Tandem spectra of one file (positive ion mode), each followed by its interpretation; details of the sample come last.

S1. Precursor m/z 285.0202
m/z = 156.011, intensity = 1.000, label = C6H6NO2S+ / m/z = 285.020, intensity = 0.615, label = C10H10ClN4O2S+ (precursor) / m/z = 108.044, intensity = 0.149, label = C6H6NO+ / m/z = 92.048, intensity = 0.107, label = C6H6N+
What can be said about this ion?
[M+H]+ of Sulfachloropyridazine (C10H9ClN4O2S); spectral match. Nc1ccc(S(=O)(=O)Nc2ccc(Cl)nn2)cc1 Ambiguous: Sulfaclozine (Nc1ccc(S(=O)(=O)Nc2cncc(Cl)n2)cc1) fits too. (Benzenoids / Benzene and substituted derivatives). Retention time: 2.9 min.

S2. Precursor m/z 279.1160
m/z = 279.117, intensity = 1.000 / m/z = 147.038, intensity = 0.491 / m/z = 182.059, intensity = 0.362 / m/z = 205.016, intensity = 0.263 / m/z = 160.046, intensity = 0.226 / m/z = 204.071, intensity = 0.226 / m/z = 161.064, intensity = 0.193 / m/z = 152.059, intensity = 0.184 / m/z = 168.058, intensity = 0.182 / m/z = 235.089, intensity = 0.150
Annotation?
No confident match or formula. Retention time: 2.9 min.

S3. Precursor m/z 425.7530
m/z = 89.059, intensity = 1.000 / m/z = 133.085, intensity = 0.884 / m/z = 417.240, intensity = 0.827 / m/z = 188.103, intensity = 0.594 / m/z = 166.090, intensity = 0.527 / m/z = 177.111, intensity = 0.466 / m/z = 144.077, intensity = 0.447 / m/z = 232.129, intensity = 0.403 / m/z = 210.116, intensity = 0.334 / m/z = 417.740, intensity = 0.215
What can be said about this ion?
Not annotated. Retention time: 3.3 min.

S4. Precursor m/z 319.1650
m/z = 166.087, intensity = 1.000, label = C9H12NO2+ / m/z = 194.079, intensity = 0.848 / m/z = 148.075, intensity = 0.705, label = C9H10NO+ / m/z = 319.162, intensity = 0.475 / m/z = 301.154, intensity = 0.340, label = C17H21N2O3+ (H2O lost) / m/z = 273.158, intensity = 0.244, label = C16H21N2O2+ (CH2O2 lost) / m/z = 134.059, intensity = 0.211 / m/z = 176.072, intensity = 0.122 / m/z = 291.169, intensity = 0.099, label = C16H23N2O3+ (CO lost) / m/z = 195.083, intensity = 0.087
What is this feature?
Ion C17H23N2O4+, likely [M+H]+ of C17H22N2O4; structure open. Retention time: 3.5 min.

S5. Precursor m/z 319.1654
m/z = 166.086, intensity = 1.000, label = C9H12NO2+ / m/z = 194.081, intensity = 0.884, label = C10H12NO3+ / m/z = 148.075, intensity = 0.686, label = C9H10NO+ / m/z = 301.152, intensity = 0.416, label = C17H21N2O3+ (H2O lost) / m/z = 273.159, intensity = 0.359, label = C16H21N2O2+ (CH2O2 lost) / m/z = 319.164, intensity = 0.275, label = C17H23N2O4+ (precursor) / m/z = 291.171, intensity = 0.210, label = C16H23N2O3+ (CO lost) / m/z = 149.081, intensity = 0.207 / m/z = 134.060, intensity = 0.131, label = C8H8NO+ / m/z = 176.071, intensity = 0.130, label = C10H10NO2+
Identity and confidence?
Ion C17H23N2O4+, likely [M+H]+ of C17H22N2O4; structure open. Retention time: 3.5 min.

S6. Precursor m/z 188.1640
m/z = 142.158, intensity = 1.000, label = C9H20N+ (CH2O2 lost) / m/z = 188.165, intensity = 0.247, label = C10H22NO2+ (precursor) / m/z = 143.161, intensity = 0.102
Which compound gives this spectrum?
Ion C10H22NO2+, likely [M+H]+ of C10H21NO2; structure open. Class: Carboxylic acids and derivatives. Retention time: 3.5 min.
Structure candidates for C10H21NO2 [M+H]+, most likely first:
2-Aminodecanoic acid, CCCCCCCCC(N)C(=O)O (0.37)
2-(dimethylamino)octanoic acid, CCCCCCC(C(=O)O)N(C)C (0.03)
none of these (0.60)

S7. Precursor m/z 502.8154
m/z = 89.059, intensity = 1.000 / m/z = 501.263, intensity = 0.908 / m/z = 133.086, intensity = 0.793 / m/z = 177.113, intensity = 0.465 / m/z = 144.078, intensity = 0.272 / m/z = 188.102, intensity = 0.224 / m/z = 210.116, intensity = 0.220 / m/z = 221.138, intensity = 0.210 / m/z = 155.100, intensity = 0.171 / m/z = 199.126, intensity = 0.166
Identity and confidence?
No annotation. Retention time: 3.5 min.

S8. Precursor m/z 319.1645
m/z = 194.081, intensity = 1.000, label = C10H12NO3+ / m/z = 166.086, intensity = 0.722, label = C9H12NO2+ / m/z = 148.075, intensity = 0.542, label = C9H10NO+ / m/z = 301.155, intensity = 0.400, label = C17H21N2O3+ (H2O lost) / m/z = 319.165, intensity = 0.331, label = C17H23N2O4+ (precursor) / m/z = 302.157, intensity = 0.165 / m/z = 273.162, intensity = 0.164 / m/z = 134.058, intensity = 0.144 / m/z = 291.169, intensity = 0.131, label = C16H23N2O3+ (CO lost) / m/z = 167.087, intensity = 0.097
What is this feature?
Ion C17H23N2O4+, likely [M+H]+ of C17H22N2O4; structure open. Retention time: 3.5 min.

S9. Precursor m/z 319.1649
m/z = 166.086, intensity = 1.000, label = C9H12NO2+ / m/z = 194.080, intensity = 0.768, label = C10H12NO3+ / m/z = 148.076, intensity = 0.665, label = C9H10NO+ / m/z = 301.153, intensity = 0.448, label = C17H21N2O3+ (H2O lost) / m/z = 319.164, intensity = 0.388 / m/z = 273.157, intensity = 0.256 / m/z = 149.076, intensity = 0.137 / m/z = 134.060, intensity = 0.122, label = C8H8NO+ / m/z = 291.167, intensity = 0.103 / m/z = 274.163, intensity = 0.100
What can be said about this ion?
Ion C17H23N2O4+, likely [M+H]+ of C17H22N2O4; structure open. Retention time: 3.6 min.

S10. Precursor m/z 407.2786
m/z = 389.269, intensity = 1.000, label = C24H37O4+ (H2O lost) / m/z = 353.245, intensity = 0.744, label = C24H33O2+ (3 H2O lost) / m/z = 371.259, intensity = 0.684, label = C24H35O3+ (2 H2O lost) / m/z = 407.281, intensity = 0.347, label = C24H39O5+ (precursor) / m/z = 213.163, intensity = 0.240, label = C16H21+ / m/z = 325.251, intensity = 0.224, label = C23H33O+ (CH6O4 lost) / m/z = 354.243, intensity = 0.142 / m/z = 335.239, intensity = 0.136 / m/z = 390.272, intensity = 0.129 / m/z = 372.262, intensity = 0.122
Identity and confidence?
Composition C24H39O5+; not identified further. Class: Steroids and steroid derivatives. Retention time: 3.8 min.

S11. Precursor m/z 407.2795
m/z = 389.268, intensity = 1.000, label = C24H37O4+ (H2O lost) / m/z = 353.247, intensity = 0.678, label = C24H33O2+ (3 H2O lost) / m/z = 371.259, intensity = 0.482, label = C24H35O3+ (2 H2O lost) / m/z = 407.282, intensity = 0.330, label = C24H39O5+ (precursor) / m/z = 343.260, intensity = 0.258 / m/z = 335.240, intensity = 0.182 / m/z = 325.250, intensity = 0.179, label = C23H33O+ (CH6O4 lost) / m/z = 231.174, intensity = 0.150, label = C16H23O+ / m/z = 147.117, intensity = 0.146, label = C11H15+ / m/z = 390.277, intensity = 0.121, label = C24H38O4+•
Annotation?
Composition C24H39O5+; not identified further. Class: Steroids and steroid derivatives. Retention time: 3.9 min.

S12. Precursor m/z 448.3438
m/z = 430.332, intensity = 1.000, label = C27H44NO3+ (H2O lost) / m/z = 431.334, intensity = 0.274 / m/z = 128.070, intensity = 0.103, label = C6H10NO2+ / m/z = 428.316, intensity = 0.078 / m/z = 161.133, intensity = 0.041, label = C12H17+ / m/z = 432.340, intensity = 0.041 / m/z = 429.322, intensity = 0.040 / m/z = 273.223, intensity = 0.032
Identity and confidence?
Composition C27H46NO4+; not identified further. Class: Steroids and steroid derivatives. Retention time: 4.0 min.

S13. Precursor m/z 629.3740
m/z = 215.127, intensity = 1.000, label = C11H19O4+ / m/z = 611.358, intensity = 0.324 / m/z = 259.155, intensity = 0.287, label = C13H23O5+ / m/z = 133.086, intensity = 0.197, label = C6H13O3+ / m/z = 629.373, intensity = 0.180, label = C29H57O14+ (precursor) / m/z = 303.178, intensity = 0.155, label = C15H27O6+ / m/z = 89.058, intensity = 0.142 / m/z = 612.374, intensity = 0.135 / m/z = 216.129, intensity = 0.117 / m/z = 177.108, intensity = 0.104
What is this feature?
Ion C29H57O14+, likely [M+H]+ of C29H56O14; structure open. Retention time: 4.0 min.
Structure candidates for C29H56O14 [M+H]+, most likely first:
O=C(O)CCCCCCCC(=O)OCCOCCOCCOCCOCCOCCOCCOCCOCCOCCO (in silico) (0.20)
none of these (0.80)

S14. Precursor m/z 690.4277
m/z = 690.428, intensity = 1.000, label = C31H64NO15+ (precursor) / m/z = 215.127, intensity = 0.657, label = C11H19O4+ / m/z = 673.402, intensity = 0.104, label = C31H61O15+ (NH3 lost) / m/z = 655.388, intensity = 0.096, label = C31H59O14+ (H2O + NH3 lost) / m/z = 133.085, intensity = 0.095, label = C6H13O3+ / m/z = 216.129, intensity = 0.094 / m/z = 303.182, intensity = 0.077, label = C18H25NO3+• / m/z = 259.155, intensity = 0.072, label = C16H21NO2+• / m/z = 197.120, intensity = 0.059 / m/z = 89.058, intensity = 0.057
Which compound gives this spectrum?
Ion C31H64NO15+, likely [M+NH4]+ of C31H60O15; structure open. Retention time: 4.0 min.
Structure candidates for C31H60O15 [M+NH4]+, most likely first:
O=C(O)CCCCCCCC(=O)OCCOCCOCCOCCOCCOCCOCCOCCOCCOCCOCCO (in silico) (0.19)
none of these (0.81)

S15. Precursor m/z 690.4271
m/z = 690.426, intensity = 1.000, label = C31H64NO15+ (precursor) / m/z = 215.127, intensity = 0.547, label = C11H19O4+ / m/z = 673.402, intensity = 0.174, label = C31H61O15+ (NH3 lost) / m/z = 655.388, intensity = 0.120, label = C31H59O14+ (H2O + NH3 lost) / m/z = 216.132, intensity = 0.100 / m/z = 89.059, intensity = 0.089, label = C4H9O2+ / m/z = 133.085, intensity = 0.088, label = C6H13O3+ / m/z = 259.154, intensity = 0.080, label = C13H23O5+ / m/z = 303.183, intensity = 0.049 / m/z = 171.099, intensity = 0.035
Identity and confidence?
Ion C31H64NO15+, likely [M+NH4]+ of C31H60O15; structure open. Retention time: 4.1 min.
Structure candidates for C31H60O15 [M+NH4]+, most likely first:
O=C(O)CCCCCCCC(=O)OCCOCCOCCOCCOCCOCCOCCOCCOCCOCCOCCO (in silico) (0.19)
none of these (0.81)

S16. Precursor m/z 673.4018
m/z = 215.127, intensity = 1.000, label = C11H19O4+ / m/z = 655.387, intensity = 0.323, label = C31H59O14+ (H2O lost) / m/z = 259.159, intensity = 0.276 / m/z = 673.399, intensity = 0.201, label = C31H61O15+ (precursor) / m/z = 133.086, intensity = 0.188, label = C6H13O3+ / m/z = 656.395, intensity = 0.172 / m/z = 303.184, intensity = 0.163 / m/z = 347.206, intensity = 0.124, label = C17H31O7+ / m/z = 89.060, intensity = 0.117, label = C4H9O2+ / m/z = 177.118, intensity = 0.080
What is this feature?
Ion C31H61O15+, likely [M+H]+ of C31H60O15; structure open. Retention time: 4.1 min.
Structure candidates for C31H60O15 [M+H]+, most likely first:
O=C(O)CCCCCCCC(=O)OCCOCCOCCOCCOCCOCCOCCOCCOCCOCCOCCO (in silico) (0.22)
none of these (0.78)

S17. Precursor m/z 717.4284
m/z = 215.126, intensity = 1.000, label = C11H19O4+ / m/z = 699.414, intensity = 0.289, label = C33H63O15+ (H2O lost) / m/z = 717.424, intensity = 0.180, label = C33H65O16+ (precursor) / m/z = 133.085, intensity = 0.174, label = C6H13O3+ / m/z = 391.233, intensity = 0.139, label = C19H35O8+ / m/z = 700.418, intensity = 0.107 / m/z = 259.151, intensity = 0.095 / m/z = 216.131, intensity = 0.089 / m/z = 397.255, intensity = 0.086 / m/z = 197.118, intensity = 0.085
Identity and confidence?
Ion C33H65O16+, likely [M+H]+ of C33H64O16; structure open. Retention time: 4.1 min.
Structure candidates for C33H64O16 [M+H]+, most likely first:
O=C(O)CCCCCCCC(=O)OCCOCCOCCOCCOCCOCCOCCOCCOCCOCCOCCOCCO (in silico) (0.21)
none of these (0.79)

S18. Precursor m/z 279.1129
m/z = 120.043, intensity = 1.000, label = C7H6NO+ / m/z = 251.120, intensity = 0.582 / m/z = 261.102, intensity = 0.420, label = C17H13N2O+ (H2O lost) / m/z = 252.117, intensity = 0.172 / m/z = 132.078, intensity = 0.156 / m/z = 148.041, intensity = 0.149 / m/z = 121.042, intensity = 0.145 / m/z = 279.117, intensity = 0.138 / m/z = 233.104, intensity = 0.075 / m/z = 262.105, intensity = 0.070
Which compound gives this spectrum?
Ion C17H15N2O2+, likely [M+H]+ of C17H14N2O2; structure open. Retention time: 4.6 min.
Structure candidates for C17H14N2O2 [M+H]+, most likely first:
3-benzylidene-4-methyl-1H-1,4-benzodiazepine-2,5-dione, CN1C(=O)c2ccccc2NC(=O)C1=Cc1ccccc1 (0.43)
O=C1Nc2ccccc2C(=O)N2Cc3ccccc3CC12 (0.08)
none of these (0.49)

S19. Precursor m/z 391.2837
m/z = 373.273, intensity = 1.000, label = C24H37O3+ (H2O lost) / m/z = 389.266, intensity = 0.769 / m/z = 355.262, intensity = 0.603, label = C24H35O2+ (2 H2O lost) / m/z = 391.284, intensity = 0.334, label = C24H39O4+ (precursor) / m/z = 327.269, intensity = 0.312, label = C23H35O+ (CH2O2 + H2O lost) / m/z = 374.275, intensity = 0.246 / m/z = 356.265, intensity = 0.138 / m/z = 135.117, intensity = 0.135, label = C10H15+ / m/z = 371.253, intensity = 0.130 / m/z = 133.100, intensity = 0.125, label = C10H13+
Which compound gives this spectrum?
Composition C24H39O4+; not identified further. Class: Steroids and steroid derivatives. Retention time: 5.0 min.

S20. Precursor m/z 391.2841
m/z = 355.263, intensity = 1.000, label = C24H35O2+ (2 H2O lost) / m/z = 309.258, intensity = 0.900, label = C23H33+ (CH6O4 lost) / m/z = 373.274, intensity = 0.801, label = C24H37O3+ (H2O lost) / m/z = 356.265, intensity = 0.258 / m/z = 145.101, intensity = 0.254, label = C11H13+ / m/z = 391.283, intensity = 0.250, label = C24H39O4+ (precursor) / m/z = 337.252, intensity = 0.232, label = C24H33O+ (3 H2O lost) / m/z = 374.277, intensity = 0.193 / m/z = 215.177, intensity = 0.157 / m/z = 310.264, intensity = 0.155
Best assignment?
Formula C24H38O4, ion [M+H]+. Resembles 12-Ketolithocholic acid (CC(CCC(=O)O)C1CCC2C3CCC4CC(O)CCC4(C)C3CC(=O)C12C) but not peak for peak; possibly an isomer. Compound class: Lipids and lipid-like molecules > Steroids and steroid derivatives. Retention time: 5.1 min.

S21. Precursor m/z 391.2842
m/z = 373.273, intensity = 1.000, label = C24H37O3+ (H2O lost) / m/z = 355.265, intensity = 0.927, label = C24H35O2+ (2 H2O lost) / m/z = 309.258, intensity = 0.458, label = C23H33+ (CH6O4 lost) / m/z = 374.277, intensity = 0.328 / m/z = 391.283, intensity = 0.252, label = C24H39O4+ (precursor) / m/z = 337.251, intensity = 0.179, label = C24H33O+ (3 H2O lost) / m/z = 145.100, intensity = 0.156, label = C11H13+ / m/z = 356.263, intensity = 0.146 / m/z = 310.259, intensity = 0.135 / m/z = 199.149, intensity = 0.068, label = C15H19+
Identity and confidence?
Formula C24H38O4, ion [M+H]+. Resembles 12-Ketolithocholic acid (CC(CCC(=O)O)C1CCC2C3CCC4CC(O)CCC4(C)C3CC(=O)C12C) but not peak for peak; possibly an isomer. Compound class: Lipids and lipid-like molecules > Steroids and steroid derivatives. Retention time: 5.1 min.

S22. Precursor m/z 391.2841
m/z = 373.274, intensity = 1.000, label = C24H37O3+ (H2O lost) / m/z = 355.262, intensity = 0.864, label = C24H35O2+ (2 H2O lost) / m/z = 309.257, intensity = 0.608, label = C23H33+ (CH6O4 lost) / m/z = 356.265, intensity = 0.259 / m/z = 391.283, intensity = 0.255, label = C24H39O4+ (precursor) / m/z = 374.279, intensity = 0.180 / m/z = 337.251, intensity = 0.160, label = C24H33O+ (3 H2O lost) / m/z = 145.101, intensity = 0.143, label = C11H13+ / m/z = 310.261, intensity = 0.094 / m/z = 149.133, intensity = 0.062, label = C11H17+
Which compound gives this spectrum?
Level 2: 12-Ketolithocholic acid | C24H38O4 | [M+H]+ | CC(CCC(=O)O)C1CCC2C3CCC4CC(O)CCC4(C)C3CC(=O)C12C. (Lipids and lipid-like molecules / Steroids and steroid derivatives). Retention time: 5.2 min.

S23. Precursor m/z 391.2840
m/z = 355.264, intensity = 1.000, label = C24H35O2+ (2 H2O lost) / m/z = 373.273, intensity = 0.862, label = C24H37O3+ (H2O lost) / m/z = 309.257, intensity = 0.702, label = C23H33+ (CH6O4 lost) / m/z = 391.283, intensity = 0.314, label = C24H39O4+ (precursor) / m/z = 374.278, intensity = 0.274 / m/z = 337.254, intensity = 0.234, label = C24H33O+ (3 H2O lost) / m/z = 356.264, intensity = 0.198 / m/z = 371.261, intensity = 0.189 / m/z = 145.100, intensity = 0.155, label = C11H13+ / m/z = 147.116, intensity = 0.150
What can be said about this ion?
C24H38O4, [M+H]+: 12-Ketolithocholic acid or an isomer (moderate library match). CC(CCC(=O)O)C1CCC2C3CCC4CC(O)CCC4(C)C3CC(=O)C12C. Class: Steroids and steroid derivatives. Retention time: 5.2 min.

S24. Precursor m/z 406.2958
m/z = 371.258, intensity = 1.000, label = C24H35O3+ (H2O + NH3 lost) / m/z = 389.270, intensity = 0.786, label = C24H37O4+ (NH3 lost) / m/z = 325.252, intensity = 0.427, label = C23H33O+ (CH7NO3 lost) / m/z = 372.264, intensity = 0.345 / m/z = 199.149, intensity = 0.213 / m/z = 149.134, intensity = 0.199 / m/z = 353.244, intensity = 0.179 / m/z = 326.261, intensity = 0.169, label = C23H34O+• / m/z = 335.238, intensity = 0.145 / m/z = 147.116, intensity = 0.140, label = C11H15+
What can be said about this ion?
Ion C24H40NO4+, likely [M+NH4]+ of C24H36O4; structure open. Class: Steroids and steroid derivatives. Retention time: 5.2 min.
Structure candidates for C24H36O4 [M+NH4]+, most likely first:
3,12-Diketocholanic acid, CC(CCC(=O)O)C1CCC2C3CCC4CC(=O)CCC4(C)C3CC(=O)C12C (0.40)
3,7-Diketocholanic acid, CC(CCC(=O)O)C1CCC2C3C(=O)CC4CC(=O)CCC4(C)C3CCC12C (0.03)
none of these (0.57)

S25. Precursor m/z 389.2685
m/z = 371.258, intensity = 1.000, label = C24H35O3+ (H2O lost) / m/z = 325.252, intensity = 0.386, label = C23H33O+ (CH2O2 + H2O lost) / m/z = 372.262, intensity = 0.200 / m/z = 353.247, intensity = 0.197, label = C24H33O2+ (2 H2O lost) / m/z = 147.116, intensity = 0.130, label = C11H15+ / m/z = 389.267, intensity = 0.094, label = C24H37O4+ (precursor) / m/z = 326.254, intensity = 0.086 / m/z = 335.235, intensity = 0.067, label = C24H31O+ (3 H2O lost) / m/z = 145.100, intensity = 0.062, label = C11H13+ / m/z = 213.163, intensity = 0.058, label = C16H21+
What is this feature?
Composition C24H37O4+; not identified further. Class: Steroids and steroid derivatives. Retention time: 5.2 min.

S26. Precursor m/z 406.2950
m/z = 371.258, intensity = 1.000, label = C24H35O3+ (H2O + NH3 lost) / m/z = 389.268, intensity = 0.569, label = C24H37O4+ (NH3 lost) / m/z = 325.253, intensity = 0.519, label = C23H33O+ (CH7NO3 lost) / m/z = 353.253, intensity = 0.257 / m/z = 372.258, intensity = 0.244 / m/z = 149.133, intensity = 0.165, label = C11H17+ / m/z = 269.177, intensity = 0.165 / m/z = 390.278, intensity = 0.146, label = C24H38O4+• / m/z = 121.102, intensity = 0.140, label = C9H13+ / m/z = 329.199, intensity = 0.109
What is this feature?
Ion C24H40NO4+, likely [M+NH4]+ of C24H36O4; structure open. Class: Steroids and steroid derivatives. Retention time: 5.2 min.
Structure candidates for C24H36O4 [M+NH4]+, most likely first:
3,12-Diketocholanic acid, CC(CCC(=O)O)C1CCC2C3CCC4CC(=O)CCC4(C)C3CC(=O)C12C (0.40)
3,7-Diketocholanic acid, CC(CCC(=O)O)C1CCC2C3C(=O)CC4CC(=O)CCC4(C)C3CCC12C (0.03)
none of these (0.57)

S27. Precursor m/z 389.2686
m/z = 371.257, intensity = 1.000, label = C24H35O3+ (H2O lost) / m/z = 325.252, intensity = 0.333, label = C23H33O+ (CH2O2 + H2O lost) / m/z = 372.261, intensity = 0.201 / m/z = 353.248, intensity = 0.172, label = C24H33O2+ (2 H2O lost) / m/z = 147.116, intensity = 0.105, label = C11H15+ / m/z = 389.270, intensity = 0.086, label = C24H37O4+ (precursor) / m/z = 326.256, intensity = 0.067 / m/z = 335.237, intensity = 0.058, label = C24H31O+ (3 H2O lost) / m/z = 213.164, intensity = 0.048, label = C16H21+ / m/z = 354.254, intensity = 0.046
Identity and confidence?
Composition C24H37O4+; not identified further. Class: Steroids and steroid derivatives. Retention time: 5.2 min.

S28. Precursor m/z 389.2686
m/z = 371.258, intensity = 1.000, label = C24H35O3+ (H2O lost) / m/z = 325.253, intensity = 0.348, label = C23H33O+ (CH2O2 + H2O lost) / m/z = 372.260, intensity = 0.227 / m/z = 353.247, intensity = 0.178, label = C24H33O2+ (2 H2O lost) / m/z = 147.116, intensity = 0.151, label = C11H15+ / m/z = 326.255, intensity = 0.097 / m/z = 389.269, intensity = 0.096, label = C24H37O4+ (precursor) / m/z = 335.237, intensity = 0.056, label = C24H31O+ (3 H2O lost) / m/z = 145.102, intensity = 0.054, label = C11H13+ / m/z = 307.241, intensity = 0.052, label = C23H31+ (CH6O4 lost)
Identity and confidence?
Composition C24H37O4+; not identified further. Class: Steroids and steroid derivatives. Retention time: 5.2 min.

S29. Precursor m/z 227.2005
m/z = 209.190, intensity = 1.000, label = C14H25O+ (H2O lost) / m/z = 191.178, intensity = 0.950, label = C14H23+ (2 H2O lost) / m/z = 139.112, intensity = 0.268, label = C9H15O+ (C5H12O lost) / m/z = 121.101, intensity = 0.260, label = C9H13+ / m/z = 135.116, intensity = 0.255 / m/z = 153.127, intensity = 0.237, label = C10H17O+ (C4H10O lost) / m/z = 227.199, intensity = 0.227, label = C14H27O2+ (precursor) / m/z = 125.095, intensity = 0.202, label = C8H13O+ / m/z = 111.080, intensity = 0.192, label = C7H11O+ / m/z = 109.100, intensity = 0.188, label = C8H13+
Annotation?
Composition C14H27O2+; not identified further. Retention time: 5.4 min.

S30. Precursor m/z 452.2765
m/z = 311.258, intensity = 1.000, label = C19H35O3+ / m/z = 452.279, intensity = 0.557, label = C21H43NO7P+ (precursor) / m/z = 312.260, intensity = 0.192 / m/z = 434.264, intensity = 0.136, label = C21H41NO6P+ (H2O lost) / m/z = 171.135, intensity = 0.101 / m/z = 428.179, intensity = 0.087 / m/z = 269.210, intensity = 0.077, label = C16H29O3+ / m/z = 157.104, intensity = 0.075 / m/z = 423.166, intensity = 0.074 / m/z = 313.257, intensity = 0.071
Which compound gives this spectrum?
Fragments are those of a lysophosphatidylethanolamine. Mass fits LPE 16:1, C21H42NO7P, as [M+H]+. Retention time: 5.5 min.

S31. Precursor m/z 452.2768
m/z = 311.258, intensity = 1.000, label = C19H35O3+ / m/z = 452.277, intensity = 0.748, label = C21H43NO7P+ (precursor) / m/z = 434.262, intensity = 0.244 / m/z = 312.258, intensity = 0.213 / m/z = 280.268, intensity = 0.104 / m/z = 216.062, intensity = 0.094, label = C5H15NO6P+ / m/z = 445.152, intensity = 0.094 / m/z = 391.227, intensity = 0.092 / m/z = 405.165, intensity = 0.090 / m/z = 449.266, intensity = 0.087
Annotation?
Level 3: LPE 16:1 | C21H42NO7P | [M+H]+. Retention time: 5.5 min.

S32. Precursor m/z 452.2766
m/z = 311.259, intensity = 1.000, label = C19H35O3+ / m/z = 452.280, intensity = 0.795, label = C21H43NO7P+ (precursor) / m/z = 216.063, intensity = 0.223, label = C5H15NO6P+ / m/z = 434.264, intensity = 0.198, label = C21H41NO6P+ (H2O lost) / m/z = 312.257, intensity = 0.193 / m/z = 280.260, intensity = 0.103 / m/z = 237.221, intensity = 0.069, label = C16H29O+ / m/z = 429.176, intensity = 0.068 / m/z = 445.148, intensity = 0.067 / m/z = 435.270, intensity = 0.065
What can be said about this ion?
[M+H]+ of LPE 16:1, C21H42NO7P (rule-based lipid annotation). Retention time: 5.5 min.

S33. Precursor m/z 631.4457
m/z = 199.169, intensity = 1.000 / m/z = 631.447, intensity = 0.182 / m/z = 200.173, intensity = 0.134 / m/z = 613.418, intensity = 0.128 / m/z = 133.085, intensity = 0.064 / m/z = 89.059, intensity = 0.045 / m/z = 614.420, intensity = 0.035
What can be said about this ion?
Unassigned. Retention time: 5.7 min.

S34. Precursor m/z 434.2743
m/z = 357.228, intensity = 1.000, label = C19H33O6+ (C2H7NO2 lost) / m/z = 177.164, intensity = 0.870, label = C13H21+ / m/z = 297.209, intensity = 0.781, label = C20H27NO+• / m/z = 121.100, intensity = 0.517, label = C9H13+ / m/z = 237.183, intensity = 0.439, label = C15H25O2+ / m/z = 107.088, intensity = 0.285 / m/z = 93.068, intensity = 0.266 / m/z = 358.232, intensity = 0.198 / m/z = 135.121, intensity = 0.188 / m/z = 95.084, intensity = 0.185
What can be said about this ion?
Composition C21H40NO8+; not identified further. Class: Carboxylic acids and derivatives. Retention time: 5.8 min.

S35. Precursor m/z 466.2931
m/z = 325.272, intensity = 1.000, label = C20H37O3+ / m/z = 466.293, intensity = 0.632, label = C22H45NO7P+ (precursor) / m/z = 326.279, intensity = 0.257 / m/z = 448.281, intensity = 0.204, label = C22H43NO6P+ (H2O lost) / m/z = 294.281, intensity = 0.140 / m/z = 313.274, intensity = 0.082, label = C19H37O3+ / m/z = 199.167, intensity = 0.079 / m/z = 227.071, intensity = 0.055 / m/z = 449.287, intensity = 0.053 / m/z = 133.088, intensity = 0.047
Annotation?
Lipid: LPE 17:1 (C22H44NO7P, [M+H]+). Retention time: 5.8 min.

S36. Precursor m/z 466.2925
m/z = 325.274, intensity = 1.000, label = C20H37O3+ / m/z = 466.294, intensity = 0.676, label = C22H45NO7P+ (precursor) / m/z = 326.272, intensity = 0.179 / m/z = 448.283, intensity = 0.145, label = C22H43NO6P+ (H2O lost) / m/z = 313.276, intensity = 0.130 / m/z = 155.008, intensity = 0.077 / m/z = 294.281, intensity = 0.072 / m/z = 441.147, intensity = 0.047 / m/z = 405.240, intensity = 0.045, label = C20H38O6P+ (C2H7NO lost) / m/z = 449.277, intensity = 0.043
Which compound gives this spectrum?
Lipid: LPE 17:1 (C22H44NO7P, [M+H]+). Retention time: 5.8 min.

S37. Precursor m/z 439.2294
m/z = 439.230, intensity = 1.000, label = C21H36NaO8+ (precursor) / m/z = 379.210, intensity = 0.132 / m/z = 437.244, intensity = 0.099 / m/z = 177.163, intensity = 0.072, label = C13H21+ / m/z = 259.166, intensity = 0.060, label = C15H24NaO2+ / m/z = 380.208, intensity = 0.060 / m/z = 135.115, intensity = 0.040 / m/z = 199.167, intensity = 0.034 / m/z = 317.211, intensity = 0.032, label = C20H29O3+ / m/z = 319.188, intensity = 0.031
Which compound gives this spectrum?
Ion C21H36NaO8+, likely [M+Na]+ of C21H36O8; structure open. Class: Carboxylic acids and derivatives. Retention time: 5.8 min.

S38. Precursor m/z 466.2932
m/z = 325.274, intensity = 1.000, label = C20H37O3+ / m/z = 466.291, intensity = 0.385, label = C22H45NO7P+ (precursor) / m/z = 326.277, intensity = 0.270 / m/z = 448.279, intensity = 0.197, label = C22H43NO6P+ (H2O lost) / m/z = 313.270, intensity = 0.123 / m/z = 405.239, intensity = 0.116, label = C20H38O6P+ (C2H7NO lost) / m/z = 294.281, intensity = 0.103 / m/z = 449.282, intensity = 0.058 / m/z = 216.065, intensity = 0.047 / m/z = 233.234, intensity = 0.044
What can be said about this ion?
LPE 17:1, C22H44NO7P, [M+H]+; lysophosphatidylethanolamine by its class-specific fragments. Retention time: 5.8 min.

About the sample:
Organism or sample type: Homo sapiens
MS platform: maXis impact HD
Run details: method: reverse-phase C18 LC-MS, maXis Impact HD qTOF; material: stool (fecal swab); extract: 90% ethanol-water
Study: American Gut Phase 1 - Metabolomics
Repository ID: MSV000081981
